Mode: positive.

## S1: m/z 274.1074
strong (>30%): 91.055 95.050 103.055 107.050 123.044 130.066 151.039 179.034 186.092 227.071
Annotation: Composition C15H16NO4+; not identified further. (p = 0.99). RT = 379 s Energy setting: 55.
Peaks: 91.055: C7H7+; 95.050: C6H7O+; 103.055: C8H7+; 107.050: C7H7O+; 123.044: C7H7O2+; 130.066: C9H8N+; 151.039: C8H7O3+; 179.034: C9H7O4+; 186.092: C12H12NO+; 227.071: C14H11O3+

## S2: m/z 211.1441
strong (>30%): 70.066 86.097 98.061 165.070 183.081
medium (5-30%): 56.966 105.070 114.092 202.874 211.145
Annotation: Composition C11H19N2O2+; not identified further. (p = 0.99). RT = 382 s Energy setting: 55.
Peaks: 70.066: C4H8N+; 86.097: C5H12N+; 98.061: C5H8NO+; 105.070: C8H9+; 114.092: C6H12NO+; 211.145: C11H19N2O2+ precursor
Chance of each structure for C11H18N2O2 [M+H]+: Cyclo(proline-leucine), CC(C)CC1NC(=O)C2CCCN2C1=O (26%); not listed (74%)

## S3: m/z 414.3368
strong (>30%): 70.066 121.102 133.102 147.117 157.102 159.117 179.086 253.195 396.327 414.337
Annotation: C27H43NO2, seen as [M+H]+. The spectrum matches Solasodine, CC1CCC2(NC1)OC1CC3C4CC=C5CC(O)CCC5(C)C4CCC3(C)C1C2C (MSI level 2). Class: Lipids and lipid-like molecules > Steroids and steroid derivatives. RT = 383 s Energy setting: 55.
Peaks: 70.066: C4H8N+; 121.102: C9H13+; 133.102: C10H13+; 147.117: C11H15+; 157.102: C12H13+; 159.117: C12H15+; 253.195: C19H25+; 396.327: C27H42NO+; 414.337: C27H44NO2+ precursor

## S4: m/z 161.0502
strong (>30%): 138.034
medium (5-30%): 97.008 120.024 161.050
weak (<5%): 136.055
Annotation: Unknown. RT = 384 s Energy setting: 55.

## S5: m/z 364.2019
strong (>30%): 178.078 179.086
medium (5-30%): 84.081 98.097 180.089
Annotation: Tentative composition C22H26N3O2+. (p = 0.57). RT = 387 s Energy setting: 55.
Peaks: 84.081: C5H10N+; 98.097: C6H12N+; 178.078: C14H10+•; 179.086: C14H11+

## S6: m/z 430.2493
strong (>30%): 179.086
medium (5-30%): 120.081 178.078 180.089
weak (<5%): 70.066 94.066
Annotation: Formula only (level 4): C27H31N3O2, [M+H]+. RT = 388 s Energy setting: 55.
Peaks: 94.066: C6H8N+; 120.081: C8H10N+; 178.078: C14H10+•; 179.086: C14H11+

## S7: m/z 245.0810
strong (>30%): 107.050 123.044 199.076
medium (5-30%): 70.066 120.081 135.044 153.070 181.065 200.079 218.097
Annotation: Formula C14H12O4, ion [M+H]+. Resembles piceatannol (Oc1cc(O)cc(C=Cc2ccc(O)c(O)c2)c1) but not peak for peak; possibly an isomer. Class: Phenylpropanoids and polyketides / Stilbenes. RT = 391 s Energy setting: 55.
Peaks: 107.050: C7H7O+; 123.044: C7H7O2+; 135.044: C8H7O2+; 153.070: C12H9+; 181.065: C13H9O+; 199.076: C13H11O2+

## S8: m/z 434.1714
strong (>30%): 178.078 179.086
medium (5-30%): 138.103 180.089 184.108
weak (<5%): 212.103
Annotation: Tentative composition C24H24N3O5+. (p = 0.57). RT = 392 s Energy setting: 55.
Peaks: 138.103: C7H12N3+; 178.078: C14H10+•; 179.086: C14H11+; 184.108: C8H14N3O2+; 212.103: C9H14N3O3+

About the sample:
Sample origin: Bacteroides thetaiotaomicron
Mass spectrometer: Thermo Q-Exactive HF
Sample metadata: material: microbial cells; method: Fmoc-derivatization-LC-HRMS; strain: ATCC 29148; treatment: 13C-labelled inulin tracer; time: 24 h; sample source: Bacteroides thetaiotaomicron cells
Dataset: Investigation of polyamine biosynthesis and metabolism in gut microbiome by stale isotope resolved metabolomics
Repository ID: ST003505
